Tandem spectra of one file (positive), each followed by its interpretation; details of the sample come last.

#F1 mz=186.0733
186.074 | 999 (C6H13NNaO4+ precursor)
168.063 | 117 (C6H11NNaO3+ (loss of H2O))
149.961 | 22
143.055 | 215
133.964 | 14
131.950 | 22
126.055 | 20 (C6H8NO2+ (loss of H5NaO2))
117.980 | 21
116.972 | 20
90.947 | 18
85.028 | 19 (C4H5O2+)
84.044 | 24 (C4H6NO+)
72.937 | 14
55.935 | 22
Interpretation: Composition C6H13NNaO4+; not identified further. Class: Carboxylic acids and derivatives. Another ion of the same compound would help confirm this. Retention time: 71 s.

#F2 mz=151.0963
148.977 | 65
146.030 | 87
145.924 | 76
128.019 | 265
123.964 | 117
123.080 | 35
118.035 | 74
109.903 | 40
107.070 | 49 (C4H11O3+ (loss of C2H4O))
105.003 | 81
100.024 | 125
95.085 | 40
89.059 | 999 (C4H9O2+ (loss of C2H6O2))
Interpretation: Likely formula C6H14O4 ([M+H]+, ion C6H15O4+). Retention time: 118 s.
Ranked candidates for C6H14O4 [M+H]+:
- Triethylene glycol, OCCOCCOCCO: 52%
- other: 48%

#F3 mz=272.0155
272.015 | 302 (C9H10N3O3S2+ precursor)
252.873 | 138
248.877 | 353
226.893 | 104
224.877 | 84
220.884 | 160
208.883 | 222
172.006 | 999 (C6H6NO3S+)
124.039 | 521 (C6H6NO2+)
113.963 | 59 (C3NO2S+)
108.044 | 139 (C6H6NO+)
101.017 | 463 (C3H5N2S+)
70.029 | 76 (C3H4NO+)
56.050 | 72 (C3H6N+)
Interpretation: Likely formula C9H9N3O3S2 ([M+H]+, ion C9H10N3O3S2+). Class: Benzene and substituted derivatives. Retention time: 228 s.
Ranked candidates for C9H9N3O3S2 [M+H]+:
- Nc1ccc(S(=O)(=O)Nc2nccs2)cc1O (in silico): 9%
- 4-amino-2-hydroxy-N-(1,3-thiazol-2-yl)benzenesulfonamide, Nc1ccc(S(=O)(=O)Nc2nccs2)c(O)c1 (in silico): 7%
- 3-amino-4-hydroxy-N-(1,3-thiazol-2-yl)benzenesulfonamide, Nc1cc(S(=O)(=O)Nc2nccs2)ccc1O: 6%
- 4-(hydroxyamino)-N-(1,3-thiazol-2-yl)benzenesulfonamide, O=S(=O)(Nc1nccs1)c1ccc(NO)cc1: 3%
- other: 75%

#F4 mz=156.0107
156.011 | 66 (C6H6NO2S+ precursor)
110.060 | 244
108.044 | 999 (C6H6NO+ (loss of OS))
92.049 | 953 (C6H6N+ (loss of O2S))
79.018 | 30
68.049 | 177 (C4H6N+ (loss of C2O2S))
65.039 | 224 (C5H5+ (loss of CHNO2S))
Interpretation: Composition C6H6NO2S+; not identified further. Class: Benzene and substituted derivatives. Retention time: 250 s.

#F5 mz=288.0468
288.050 | 201
256.020 | 85 (C9H10N3O2S2+ (loss of CH4O))
181.055 | 118 (C9H11NOS+•)
156.011 | 999 (C6H6NO2S+)
133.043 | 205 (C4H9N2OS+)
108.044 | 242 (C6H6NO+)
101.017 | 501 (C3H5N2S+)
92.049 | 109 (C6H6N+)
68.049 | 48 (C4H6N+)
Interpretation: Likely formula C10H13N3O3S2 ([M+H]+, ion C10H14N3O3S2+). Retention time: 277 s.

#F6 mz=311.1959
287.923 | 33
266.137 | 105
221.914 | 37
142.086 | 153 (C7H12NO2+)
137.059 | 999 (C8H9O2+)
130.086 | 63 (C6H12NO2+)
121.101 | 34
109.101 | 54 (C8H13+)
97.101 | 45 (C7H13+)
95.085 | 67 (C7H11+)
84.959 | 44
83.085 | 65 (C6H11+)
81.069 | 34
69.070 | 38
Interpretation: Composition C16H27N2O4+; not identified further. Retention time: 280 s.

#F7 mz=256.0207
256.020 | 258 (C9H10N3O2S2+ precursor)
156.011 | 999 (C6H6NO2S+)
108.044 | 306 (C6H6NO+)
101.017 | 72 (C3H5N2S+)
92.049 | 75 (C6H6N+)
68.049 | 46 (C4H6N+)
Interpretation: [M+H]+ of C9H9N3O2S2: Sulfathiazole, Nc1ccc(S(=O)(=O)Nc2nccs2)cc1. Class: Benzene and substituted derivatives. Retention time: 281 s.
Ranked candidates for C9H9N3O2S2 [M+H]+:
- Sulfathiazole, Nc1ccc(S(=O)(=O)Nc2nccs2)cc1: 96%
- other: 4%

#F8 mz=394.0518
394.051 | 494 (C16H16N3O5S2+ precursor)
256.020 | 139 (C9H10N3O2S2+)
239.048 | 999 (C10H11N2O3S+)
238.040 | 402 (C10H10N2O3S+•)
237.032 | 46 (C10H9N2O3S+)
221.037 | 370 (C10H9N2O2S+)
156.011 | 350 (C6H6NO2S+)
139.038 | 114 (C7H7O3+)
108.044 | 133 (C6H6NO+)
101.016 | 181 (C3H5N2S+)
92.049 | 42 (C6H6N+)
Interpretation: Formula C16H15N3O5S2 ([M+H]+), rings plus double bonds: 11. No structure assigned. Retention time: 331 s.

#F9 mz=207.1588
201.942 | 76
151.096 | 55 (C6H15O4+ (loss of C4H8))
133.974 | 33
133.085 | 92 (C6H13O3+ (loss of C4H10O))
115.964 | 42
107.070 | 51 (C4H11O3+)
101.096 | 161 (C6H13O+)
89.059 | 999 (C4H9O2+)
83.085 | 72 (C6H11+)
57.070 | 281 (C4H9+)
55.054 | 143 (C4H7+)
Interpretation: [M+H]+ of C10H22O4: Triethylene glycol monobutyl ether, CCCCOCCOCCOCCO. Class: Organooxygen compounds. Retention time: 346 s.
Ranked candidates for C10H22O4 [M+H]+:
- Triethylene glycol monobutyl ether, CCCCOCCOCCOCCO: 90%
- other: 10%

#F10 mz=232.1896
232.190 | 999 (C12H26NO3+ precursor)
226.954 | 69
214.179 | 57 (C12H24NO2+ (loss of H2O))
208.942 | 29
203.937 | 22
186.184 | 538 (C11H24NO+ (loss of CH2O2))
155.974 | 48
120.065 | 68 (C4H10NO3+)
102.055 | 52 (C4H8NO2+)
88.075 | 349 (C4H10NO+)
74.060 | 148 (C3H8NO+)
71.085 | 51 (C5H11+)
57.070 | 54 (C4H9+)
56.050 | 33 (C3H6N+)
Interpretation: Level 3: related to the [M+H]+ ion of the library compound, CCCCCCCCNC(CO)C(=O)O, with +CH2 (+14.0157 Da). Formula C12H25NO3, [M+H]+. The link is tentative. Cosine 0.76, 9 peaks. Retention time: 359 s.

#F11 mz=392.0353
392.035 | 860 (C16H14N3O5S2+ precursor)
328.074 | 81 (C16H14N3O3S+ (loss of O2S))
292.026 | 742 (C13H10NO5S+)
260.054 | 469 (C13H10NO5+)
244.059 | 999 (C13H10NO4+)
229.072 | 227 (C13H11NO3+•)
228.064 | 447 (C13H10NO3+)
216.065 | 87 (C12H10NO3+)
214.049 | 162
200.070 | 117
199.062 | 221
172.075 | 72 (C11H10NO+)
149.023 | 95 (C8H5O3+)
101.016 | 307 (C3H5N2S+)
Interpretation: Likely formula C16H13N3O5S2 ([M+H]+, ion C16H14N3O5S2+). Class: Benzene and substituted derivatives. Retention time: 374 s.

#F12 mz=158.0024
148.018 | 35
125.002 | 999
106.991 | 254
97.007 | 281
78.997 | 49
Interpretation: No confident match or formula. Retention time: 375 s.

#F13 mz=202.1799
202.179 | 999 (C11H24NO2+ precursor)
156.174 | 819 (C10H22N+ (loss of CH2O2))
90.091 | 32
90.055 | 25 (C3H8NO2+)
73.028 | 824 (C3H5O2+)
72.081 | 35
71.085 | 94 (C5H11+)
58.065 | 43 (C3H8N+)
57.070 | 105 (C4H9+)
Interpretation: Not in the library, but it fragments like a known compound (CCCCCCCCNC(C)(C)C(=O)O) offset by -14.0157 = -CH2. Formula C11H23NO2, [M+H]+. The link is tentative. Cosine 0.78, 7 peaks. Retention time: 387 s.

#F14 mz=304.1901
280.867 | 99
226.893 | 274
208.882 | 104
168.138 | 167 (C10H18NO+)
151.111 | 61 (C10H15O+)
137.059 | 999 (C8H9O2+)
133.101 | 98 (C10H13+)
Interpretation: Composition C18H26NO3+; not identified further. Class: Phenols. Retention time: 390 s.

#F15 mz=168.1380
168.138 | 377 (C10H18NO+ precursor)
151.111 | 348 (C10H15O+ (loss of NH3))
135.969 | 139
133.101 | 999 (C10H13+ (loss of H2O + NH3))
117.959 | 210
112.075 | 209 (C6H10NO+ (loss of C4H8))
109.101 | 748 (C8H13+ (loss of C2H5NO))
107.085 | 281 (C8H11+ (loss of C2H7NO))
105.070 | 214 (C8H9+ (loss of C2H9NO))
100.075 | 236 (C5H10NO+ (loss of C5H8))
81.070 | 146 (C6H9+ (loss of C4H9NO))
70.065 | 160 (C4H8N+ (loss of C6H10O))
69.070 | 494 (C5H9+ (loss of C5H9NO))
67.054 | 142 (C5H7+)
Interpretation: Composition C10H18NO+; not identified further. May be an in-source fragment of F14. Retention time: 391 s.

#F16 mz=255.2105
255.210 | 999 (C19H27+ precursor)
199.148 | 120 (C15H19+ (loss of C4H8))
185.132 | 78 (C14H17+ (loss of C5H10))
173.132 | 120 (C13H17+ (loss of C6H10))
171.117 | 73 (C13H15+ (loss of C6H12))
159.117 | 188 (C12H15+ (loss of C7H12))
147.117 | 80 (C11H15+)
145.101 | 188 (C11H13+)
133.101 | 65 (C10H13+)
131.085 | 128 (C10H11+)
119.085 | 79 (C9H11+)
109.101 | 80 (C8H13+)
95.085 | 85 (C7H11+)
81.070 | 63 (C6H9+)
Interpretation: Composition C19H27+; not identified further. Retention time: 395 s.

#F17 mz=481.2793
481.279 | 852 (C26H41O8+ precursor)
463.270 | 136
445.257 | 136 (C26H37O6+ (loss of 2 H2O))
427.247 | 999 (C26H35O5+ (loss of 3 H2O))
415.247 | 478 (C25H35O5+ (loss of CH6O3))
409.237 | 182 (C26H33O4+ (loss of H8O4))
397.237 | 796 (C25H33O4+ (loss of CH8O4))
385.237 | 354 (C24H33O4+ (loss of C2H8O4))
363.231 | 107 (C25H31O2+)
359.222 | 258 (C22H31O4+)
351.232 | 232 (C24H31O2+)
347.222 | 407 (C21H31O4+)
99.044 | 102 (C5H7O2+)
69.034 | 148 (C4H5O+)
Interpretation: Ion formula probably C26H41O8+. Retention time: 395 s.

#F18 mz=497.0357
442.739 | 51
392.757 | 51
341.994 | 34
299.026 | 79 (C10H11N4O3S2+)
281.999 | 249
199.017 | 62
190.043 | 57 (C9H8N3S+)
181.990 | 46 (C7H4NO3S+)
156.011 | 999 (C6H6NO2S+)
110.060 | 36
108.044 | 408 (C6H6NO+)
100.009 | 104
92.049 | 92 (C6H6N+)
68.049 | 67 (C4H6N+)
Interpretation: Likely formula C17H16N6O6S3 ([M+H]+, ion C17H17N6O6S3+). Class: Benzene and substituted derivatives. Retention time: 400 s.

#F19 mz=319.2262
319.226 | 999 (C20H31O3+ precursor)
301.215 | 460 (C20H29O2+ (loss of H2O))
283.205 | 201 (C20H27O+ (loss of 2 H2O))
273.220 | 762 (C19H29O+ (loss of CH2O2))
255.210 | 522 (C19H27+ (loss of CH2O2 + H2O))
191.142 | 124 (C13H19O+)
165.127 | 173 (C11H17O+)
147.116 | 151 (C11H15+)
135.116 | 117 (C10H15+)
121.101 | 265 (C9H13+)
109.101 | 258 (C8H13+)
107.085 | 108 (C8H11+)
95.085 | 204 (C7H11+)
59.049 | 150 (C3H7O+)
Interpretation: Likely formula C20H30O3 ([M+H]+, ion C20H31O3+). Class: Prenol lipids. Retention time: 401 s.
Ranked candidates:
- Isosteviol, CC12CCC3C(CCC4C(C)(C(=O)O)CCCC34C)(CC1=O)C2 as [M+H]+: 23%
- Steviol, C=C1CC23CCC4C(C)(C(=O)O)CCCC4(C)C2CCC1(O)C3 as [M+H]+: 12%
- C=C1CCC2C(C)(C(=O)O)CCCC2(C)C1CCC(=CCO)CO as [M+H-H2O]+: 8%
- other: 57%

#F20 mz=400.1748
247.096 | 341 (C14H15O4+)
246.112 | 481 (C14H16NO3+)
201.090 | 225 (C13H13O2+)
187.075 | 42 (C12H11O2+)
137.059 | 999 (C8H9O2+)
Interpretation: Composition C22H26NO6+; not identified further. Retention time: 415 s.

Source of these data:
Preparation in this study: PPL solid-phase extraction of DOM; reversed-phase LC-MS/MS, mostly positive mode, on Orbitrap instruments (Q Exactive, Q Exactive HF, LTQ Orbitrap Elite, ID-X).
Method: laboratory 16
Run type: pooled QC
Data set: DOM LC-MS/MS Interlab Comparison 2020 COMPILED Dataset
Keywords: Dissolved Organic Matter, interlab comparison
